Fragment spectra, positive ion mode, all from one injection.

MsmsSpectrum(id="S1", pepmass=194.1173, precursorCharge="1+", mz=np.array([65.038, 67.934, 71.923, 71.952, 74.933, 77.038, 81.033, 90.903, 91.053, 92.049, 92.902, 107.050, 108.068, 115.055]), intensity=np.array([13, 34, 13, 15, 15, 42, 14, 20, 16, 16, 17, 100, 15, 13]), ann=["C5H5+", "", "", "", "", "C6H5+", "C5H5O+", "", "", "C6H6N+", "", "C7H7O+", "", "C9H7+"])
-> Composition C11H16NO2+; not identified further. Confidence 0.94. Retention 1.0 min.

MsmsSpectrum(id="S2", pepmass=359.3166, precursorCharge="1+", mz=np.array([57.070, 67.054, 69.069, 71.087, 79.055, 81.070, 85.102, 95.084, 97.101, 109.101, 116.002, 162.940, 172.953, 177.073]), intensity=np.array([25, 47, 26, 26, 39, 100, 15, 64, 17, 17, 11, 12, 14, 14]), ann=["C4H9+", "C5H7+", "C5H9+", "", "C6H7+", "C6H9+", "C6H13+", "", "C7H13+", "C8H13+", "", "", "", ""])
-> Composition C21H43O4+; not identified further. Confidence 0.96. Retention 4.2 min.

MsmsSpectrum(id="S3", pepmass=359.3146, precursorCharge="1+", mz=np.array([67.055, 69.069, 70.072, 71.085, 72.084, 81.071, 83.086, 85.101, 93.072, 95.085, 109.099, 110.106, 159.115, 228.927]), intensity=np.array([25, 21, 8, 81, 14, 39, 12, 34, 11, 100, 10, 8, 9, 8]), ann=["C5H7+", "C5H9+", "", "C5H11+", "", "C6H9+", "C6H11+", "C6H13+", "", "C7H11+", "", "", "", ""])
-> Composition C21H43O4+; not identified further. Confidence 0.98. Retention 4.3 min.

MsmsSpectrum(id="S4", pepmass=359.3169, precursorCharge="1+", mz=np.array([67.054, 69.071, 70.073, 71.086, 79.054, 81.071, 83.084, 85.064, 85.102, 93.071, 95.085, 97.102, 109.100, 110.103]), intensity=np.array([39, 31, 9, 57, 16, 56, 9, 19, 19, 16, 100, 14, 23, 11]), ann=["C5H7+", "C5H9+", "", "C5H11+", "C6H7+", "C6H9+", "", "", "C6H13+", "C7H9+", "C7H11+", "C7H13+", "", ""])
-> Composition C21H43O4+; not identified further. Confidence 0.93. Retention 4.3 min.

MsmsSpectrum(id="S5", pepmass=226.1799, precursorCharge="1+", mz=np.array([81.070, 83.085, 95.086, 107.086, 163.149, 173.133, 180.175, 181.159, 198.186, 199.188, 208.170, 209.154, 209.170, 226.180]), intensity=np.array([1, 1, 1, 1, 5, 1, 7, 5, 9, 1, 11, 2, 1, 100]), ann=["C6H9+", "C6H11+", "C7H11+", "C8H11+", "C12H19+", "C13H17+", "C12H22N+", "C12H21O+", "C12H24NO+", "", "C13H22NO+", "C13H21O2+", "", "C13H24NO2+ (precursor)"])
-> Composition C13H24NO2+; not identified further. Confidence 1.00. Retention 7.0 min.

MsmsSpectrum(id="S6", pepmass=214.1808, precursorCharge="1+", mz=np.array([81.070, 85.065, 95.086, 97.065, 133.103, 135.118, 137.132, 161.132, 162.136, 179.143, 180.147, 197.154, 198.158, 214.180]), intensity=np.array([14, 9, 36, 7, 6, 7, 16, 52, 8, 59, 7, 65, 10, 100]), ann=["C6H9+", "C5H9O+", "C7H11+", "C6H9O+", "", "", "C10H17+", "C12H17+", "", "C12H19O+", "", "C12H21O2+", "", "C12H24NO2+ (precursor)"])
-> Composition C12H24NO2+; not identified further. Confidence 0.99. Retention 7.1 min.

MsmsSpectrum(id="S7", pepmass=214.1808, precursorCharge="1+", mz=np.array([55.054, 67.054, 69.071, 72.044, 77.039, 79.055, 81.070, 82.074, 90.904, 91.055, 93.071, 95.085, 105.045, 109.101]), intensity=np.array([11, 100, 15, 12, 26, 30, 47, 14, 16, 23, 12, 56, 11, 17]), ann=["C4H7+", "C5H7+", "C5H9+", "C3H6NO+", "C6H5+", "C6H7+", "C6H9+", "", "", "C7H7+", "C7H9+", "C7H11+", "", "C8H13+"])
-> Composition C12H24NO2+; not identified further. Confidence 0.97. Retention 7.1 min.

MsmsSpectrum(id="S8", pepmass=214.1808, precursorCharge="1+", mz=np.array([81.070, 85.063, 95.086, 97.065, 97.102, 121.101, 151.150, 161.133, 162.135, 179.142, 180.147, 196.170, 197.154, 214.180]), intensity=np.array([15, 10, 20, 5, 5, 5, 5, 34, 6, 57, 7, 6, 67, 100]), ann=["C6H9+", "", "C7H11+", "C6H9O+", "C7H13+", "C9H13+", "", "C12H17+", "", "C12H19O+", "", "C12H22NO+", "C12H21O2+", "C12H24NO2+ (precursor)"])
-> Composition C12H24NO2+; not identified further. Confidence 0.96. Retention 7.2 min.

MsmsSpectrum(id="S9", pepmass=239.1290, precursorCharge="1+", mz=np.array([83.084, 105.034, 107.967, 117.091, 123.045, 163.076, 164.079, 211.167, 223.166, 223.205, 237.106, 237.151, 237.163, 239.126]), intensity=np.array([2, 13, 2, 19, 4, 100, 11, 3, 2, 3, 4, 3, 4, 11]), ann=["", "C7H5O+", "", "C6H13O2+", "", "C10H11O2+", "", "", "", "", "", "", "", "C13H19O4+ (precursor)"])
-> Likely formula C13H18O4 ([M+H]+, ion C13H19O4+). Likely class: Benzene and substituted derivatives. Confidence 0.94. Retention 7.5 min.
Structure candidates for C13H18O4 [M+H]+, most likely first: 1-(2-hydroxypropoxy)propan-2-yl benzoate, CC(O)COCC(C)OC(=O)c1ccccc1 (0.30) | 3-(3-hydroxypropoxy)propyl benzoate, O=C(OCCCOCCCO)c1ccccc1 (0.12) | 2-(2-hydroxypropoxy)propyl benzoate, CC(O)COC(C)COC(=O)c1ccccc1 (0.06) | 1-(1-hydroxypropan-2-yloxy)propan-2-yl benzoate, CC(CO)OCC(C)OC(=O)c1ccccc1 (0.06) | 2-(1-hydroxypropan-2-yloxy)propyl benzoate, CC(CO)OC(C)COC(=O)c1ccccc1 (0.03) | other (0.43)

MsmsSpectrum(id="S10", pepmass=228.1965, precursorCharge="1+", mz=np.array([83.086, 95.085, 97.065, 97.104, 109.101, 149.132, 151.147, 175.148, 176.151, 193.159, 194.161, 211.169, 212.172, 228.196]), intensity=np.array([15, 12, 6, 7, 19, 5, 10, 75, 7, 64, 14, 54, 10, 100]), ann=["C6H11+", "C7H11+", "C6H9O+", "", "C8H13+", "", "C11H19+", "C13H19+", "", "C13H21O+", "", "C13H23O2+", "", "C13H26NO2+ (precursor)"])
-> Composition C13H26NO2+; not identified further. Likely class: Fatty Acyls. Confidence 1.00. Retention 7.6 min.

MsmsSpectrum(id="S11", pepmass=228.1965, precursorCharge="1+", mz=np.array([58.037, 67.054, 68.059, 69.068, 72.043, 72.079, 77.039, 79.055, 80.049, 81.070, 91.055, 94.074, 95.085, 105.070]), intensity=np.array([13, 100, 11, 27, 23, 11, 14, 21, 10, 62, 16, 16, 62, 18]), ann=["", "C5H7+", "", "", "", "", "C6H5+", "C6H7+", "C5H6N+", "C6H9+", "", "", "C7H11+", "C8H9+"])
-> Composition C13H26NO2+; not identified further. Confidence 0.92. Retention 7.6 min.

MsmsSpectrum(id="S12", pepmass=181.1224, precursorCharge="1+", mz=np.array([67.030, 77.039, 78.041, 79.054, 91.055, 94.040, 94.081, 95.050, 105.070, 107.074, 107.085, 115.053, 115.930, 164.072]), intensity=np.array([8, 58, 17, 25, 100, 10, 9, 13, 37, 13, 9, 18, 10, 9]), ann=["", "C6H5+", "", "C6H7+", "C7H7+", "C6H6O+•", "", "", "C8H9+", "", "C8H11+", "", "", ""])
-> Composition C11H17O2+; not identified further. Confidence 0.91. Retention 7.6 min.
Structure candidates for C11H16O2 [M+H]+, most likely first: Dihydroactinidiolide, CC1(C)CCCC2(C)OC(=O)C=C12 (0.18) | other (0.82)

MsmsSpectrum(id="S13", pepmass=228.1960, precursorCharge="1+", mz=np.array([67.055, 83.085, 95.085, 97.101, 109.102, 137.095, 141.090, 175.147, 176.152, 193.160, 210.185, 211.169, 212.174, 228.196]), intensity=np.array([8, 10, 20, 18, 25, 8, 8, 44, 9, 67, 8, 67, 10, 100]), ann=["C5H7+", "C6H11+", "C7H11+", "C7H13+", "C8H13+", "", "", "C13H19+", "", "C13H21O+", "C13H24NO+", "C13H23O2+", "", "C13H26NO2+ (precursor)"])
-> Likely formula C13H25NO2 ([M+H]+, ion C13H26NO2+). Likely class: Fatty Acyls. Confidence 0.93. Retention 7.7 min.
Structure candidates for C13H25NO2 [M+H]+, most likely first: 13-aminotridec-8-enoic acid, NCCCCC=CCCCCCCC(=O)O (0.39) | other (0.61)

MsmsSpectrum(id="S14", pepmass=228.1961, precursorCharge="1+", mz=np.array([83.086, 95.086, 97.102, 109.101, 111.080, 133.102, 151.148, 175.148, 176.152, 193.159, 194.162, 211.170, 212.173, 228.196]), intensity=np.array([9, 14, 7, 13, 6, 6, 10, 52, 5, 55, 8, 50, 6, 100]), ann=["C6H11+", "C7H11+", "C7H13+", "C8H13+", "C7H11O+", "C10H13+", "C11H19+", "C13H19+", "", "C13H21O+", "", "C13H23O2+", "", "C13H26NO2+ (precursor)"])
-> Composition C13H26NO2+; not identified further. Likely class: Fatty Acyls. Confidence 1.00. Retention 7.9 min.

MsmsSpectrum(id="S15", pepmass=228.1959, precursorCharge="1+", mz=np.array([81.070, 83.086, 95.086, 97.101, 109.101, 119.086, 151.148, 175.149, 176.152, 193.159, 194.162, 211.169, 212.173, 228.196]), intensity=np.array([5, 10, 17, 12, 16, 5, 11, 50, 7, 58, 8, 46, 5, 100]), ann=["C6H9+", "C6H11+", "C7H11+", "C7H13+", "C8H13+", "C9H11+", "C11H19+", "C13H19+", "", "C13H21O+", "", "C13H23O2+", "", "C13H26NO2+ (precursor)"])
-> Composition C13H26NO2+; not identified further. Confidence 1.00. Retention 8.0 min.

MsmsSpectrum(id="S16", pepmass=211.1696, precursorCharge="1+", mz=np.array([65.038, 67.054, 69.070, 71.050, 77.038, 79.055, 81.070, 82.072, 83.087, 91.054, 92.061, 93.069, 95.085, 105.069]), intensity=np.array([18, 99, 40, 18, 40, 100, 94, 15, 13, 31, 14, 17, 72, 21]), ann=["C5H5+", "C5H7+", "C5H9+", "C4H7O+", "C6H5+", "C6H7+", "C6H9+", "", "", "C7H7+", "C7H8+•", "C7H9+", "C7H11+", "C8H9+"])
-> Composition C13H23O2+; not identified further. Confidence 0.98. Retention 8.0 min.

MsmsSpectrum(id="S17", pepmass=228.1960, precursorCharge="1+", mz=np.array([81.070, 83.086, 95.086, 97.102, 109.101, 133.102, 151.149, 175.148, 176.152, 193.159, 194.162, 211.170, 212.173, 228.196]), intensity=np.array([6, 9, 18, 10, 18, 5, 10, 53, 7, 63, 7, 50, 7, 100]), ann=["C6H9+", "C6H11+", "C7H11+", "C7H13+", "C8H13+", "C10H13+", "C11H19+", "C13H19+", "", "C13H21O+", "", "C13H23O2+", "", "C13H26NO2+ (precursor)"])
-> Composition C13H26NO2+; not identified further. Likely class: Fatty Acyls. Confidence 1.00. Retention 8.0 min.

MsmsSpectrum(id="S18", pepmass=228.1960, precursorCharge="1+", mz=np.array([65.039, 67.054, 68.058, 69.070, 72.045, 77.039, 79.054, 81.070, 82.073, 91.055, 93.070, 95.086, 105.070, 109.101]), intensity=np.array([9, 100, 5, 14, 4, 9, 43, 61, 5, 15, 21, 47, 5, 7]), ann=["C5H5+", "C5H7+", "", "C5H9+", "C3H6NO+", "C6H5+", "C6H7+", "C6H9+", "", "C7H7+", "C7H9+", "C7H11+", "C8H9+", "C8H13+"])
-> Composition C13H26NO2+; not identified further. Confidence 1.00. Retention 8.0 min.

MsmsSpectrum(id="S19", pepmass=211.1693, precursorCharge="1+", mz=np.array([81.069, 83.085, 95.086, 97.102, 109.102, 119.086, 123.081, 133.104, 151.149, 175.149, 176.150, 193.159, 194.163, 211.169]), intensity=np.array([9, 18, 21, 21, 36, 16, 10, 14, 21, 74, 13, 89, 9, 100]), ann=["C6H9+", "C6H11+", "C7H11+", "C7H13+", "C8H13+", "", "C8H11O+", "", "C11H19+", "C13H19+", "", "C13H21O+", "", "C13H23O2+ (precursor)"])
-> Composition C13H23O2+; not identified further. Confidence 1.00. Retention 8.0 min.

MsmsSpectrum(id="S20", pepmass=211.1695, precursorCharge="1+", mz=np.array([81.070, 83.086, 95.085, 97.102, 109.101, 119.085, 133.101, 137.095, 151.148, 175.148, 176.153, 193.158, 194.163, 211.169]), intensity=np.array([16, 14, 31, 12, 23, 9, 12, 12, 14, 92, 13, 100, 16, 70]), ann=["C6H9+", "C6H11+", "C7H11+", "C7H13+", "C8H13+", "", "C10H13+", "", "C11H19+", "C13H19+", "", "C13H21O+", "", "C13H23O2+ (precursor)"])
-> Composition C13H23O2+; not identified further. Confidence 1.00. Retention 8.0 min.

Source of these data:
Mass spectrometer: impact
Sample: run type: blank; method: RP UPLC C18, Bruker impact II qTOF
Project: qTOF data for P. camemberti grown with E. coli or P. psychrophila
MassIVE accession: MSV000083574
